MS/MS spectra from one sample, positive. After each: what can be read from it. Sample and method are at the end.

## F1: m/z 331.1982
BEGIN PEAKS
83.060; 123 <C4H7N2+>,
84.044; 105 <C4H6NO+>,
84.080; 65,
86.060; 78 <C4H8NO+>,
86.097; 1000 <C5H12N+>,
87.056; 61 <C3H7N2O+>,
90.056; 130 <C3H8NO2+>,
101.073; 88,
123.060; 54,
129.100; 73,
131.120; 161,
140.082; 60 <C6H10N3O+>,
148.116; 67,
155.081; 128 <C7H11N2O2+>,
173.096; 64 <C12H13O+>,
200.104; 492 <C8H14N3O3+>,
201.087; 372 <C8H13N2O4+>,
208.098; 64 <C11H14NO3+>,
212.104; 55 <C9H14N3O3+>,
218.113; 118 <C8H16N3O4+>,
225.125; 67 <C11H17N2O3+>,
254.119; 68
END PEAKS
C14H27N4O5+; most likely C14H26N4O5 as [M+H]+. No structure assigned. Estimated probability 0.93. Elutes at 1.3 min.
Possible structures for C14H26N4O5 [M+H]+ (probability): Leu-Gln-Ala, CC(C)CC(N)C(=O)NC(CCC(N)=O)C(=O)NC(C)C(=O)O (0.06) | Ile-Gln-Ala, CCC(C)C(N)C(=O)NC(CCC(N)=O)C(=O)NC(C)C(=O)O (0.05) | something else (0.89)

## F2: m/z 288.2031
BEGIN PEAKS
84.045; 107 <C4H6NO+>,
86.097; 675 <C5H12N+>,
112.088; 197 <C5H10N3+>,
113.989; 67,
115.087; 65 <C5H11N2O+>,
116.070; 331 <C5H10NO2+>,
123.044; 65 <C7H7O2+>,
130.098; 160 <C5H12N3O+>,
133.097; 135 <C5H13N2O2+>,
143.020; 66,
143.120; 142,
156.114; 123,
157.108; 61 <C6H13N4O+>,
158.095; 97,
175.085; 86,
175.120; 1000,
176.122; 76,
185.164; 89,
229.157; 59,
242.139; 63,
253.161; 158,
288.202; 225 <C12H26N5O3+ precursor>
END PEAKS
C12H26N5O3+; most likely C12H25N5O3 as [M+H]+. No structure assigned. Class: Carboxylic acids and derivatives. Estimated probability 0.99. Elutes at 1.5 min.
Possible structures for C12H25N5O3 [M+H]+ (probability): LR dipeptide, CC(C)CC(N)C(=O)NC(CCCN=C(N)N)C(=O)O (0.10) | isoleucylarginine, CCC(C)C(N)C(=O)NC(CCCN=C(N)N)C(=O)O (0.07) | something else (0.83)

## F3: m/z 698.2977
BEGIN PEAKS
84.043; 188,
101.071; 180 <C4H9N2O+>,
120.081; 960 <C8H10N+>,
199.072; 259,
216.096; 1000 <C6H12N6O3+•>,
217.083; 689 <C9H9N6O+>,
221.128; 545 <C12H17N2O2+>,
231.113; 795 <C13H15N2O2+>,
232.120; 278 <C11H14N5O+>,
234.109; 374,
249.122; 267 <C13H17N2O3+>,
303.132; 370,
304.114; 411,
321.142; 403,
360.156; 751,
378.170; 322,
379.123; 207,
397.136; 211,
433.168; 186,
465.192; 205,
575.248; 205,
698.306; 378 <C29H44N7O13+ precursor>
END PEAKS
C29H44N7O13+; most likely C29H43N7O13 as [M+H]+. No structure assigned. Estimated probability 0.93. Elutes at 1.5 min.
Possible structures for C29H43N7O13 [M+H]+ (probability): CC(O)C(NC(=O)C(N)Cc1ccccc1)C(=O)NC(CCC(=O)O)C(=O)NC(CO)C(=O)NC(CCC(N)=O)C(=O)NC(CO)C(=O)O (in silico) (0.17) | something else (0.83)

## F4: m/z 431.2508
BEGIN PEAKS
86.096; 198 <C5H12N+>,
87.099; 63,
120.083; 75,
132.080; 49 <C9H10N+>,
142.124; 41,
166.089; 31,
171.114; 43 <C8H15N2O2+>,
181.096; 43,
187.108; 44 <C8H15N2O3+>,
187.144; 138 <C9H19N2O2+>,
199.107; 51 <C9H15N2O3+>,
215.139; 55 <C10H19N2O3+>,
217.119; 1000 <C9H17N2O4+>,
218.124; 92,
219.122; 50,
231.094; 31,
234.114; 267 <C16H14N2+•>,
252.117; 32,
262.106; 143,
280.120; 242,
281.120; 40,
318.169; 50 <C18H24NO4+>
END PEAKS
C19H35N4O7+; most likely C19H34N4O7 as [M+H]+. No structure assigned. Estimated probability 0.94. Elutes at 1.6 min.
Possible structures for C19H34N4O7 [M+H]+ (probability): CC(C)CC(N)C(=O)NC(C(=O)N1CCCC1C(=O)NC(C(=O)O)C(C)O)C(C)O (in silico) (0.07) | CCC(C)C(N)C(=O)NC(C(=O)N1CCCC1C(=O)NC(C(=O)O)C(C)O)C(C)O (in silico) (0.06) | something else (0.87)

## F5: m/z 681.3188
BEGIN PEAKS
84.045; 238 <C4H6NO+>,
101.072; 1000 <C4H9N2O+>,
120.081; 420 <C8H10N+>,
191.119; 357,
200.102; 184 <C8H14N3O3+>,
202.119; 151 <C8H16N3O3+>,
212.104; 401 <C11H16O4+•>,
213.088; 205,
216.099; 240 <C9H10N7+>,
217.083; 213,
219.114; 386 <C12H15N2O2+>,
230.114; 383,
234.111; 230 <C9H12N7O+>,
283.139; 198,
323.139; 182 <C19H19N2O3+>,
335.160; 286,
347.174; 472,
348.174; 151,
403.195; 145,
445.206; 232,
448.221; 257,
576.276; 144 <C26H38N7O8+>
END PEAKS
C29H45N8O11+; most likely C29H44N8O11 as [M+H]+. No structure assigned. Estimated probability 0.97. Elutes at 1.6 min.
Possible structures for C29H44N8O11 [M+H]+ (probability): CC(NC(=O)C(N)Cc1ccccc1)C(=O)NC(CCC(N)=O)C(=O)NC(C(=O)NC(CCC(N)=O)C(=O)NC(CO)C(=O)O)C(C)O (in silico) (0.19) | something else (0.81)

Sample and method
Organism: Finegoldia magna
Acquired on: maXis
Material: bacterial culture
Strain: Finegoldia magna SY01
Method: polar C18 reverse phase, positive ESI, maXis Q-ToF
Medium: fecal culture medium with bile salts
Extract: methanol
Time: 72 h anaerobic incubation
Project: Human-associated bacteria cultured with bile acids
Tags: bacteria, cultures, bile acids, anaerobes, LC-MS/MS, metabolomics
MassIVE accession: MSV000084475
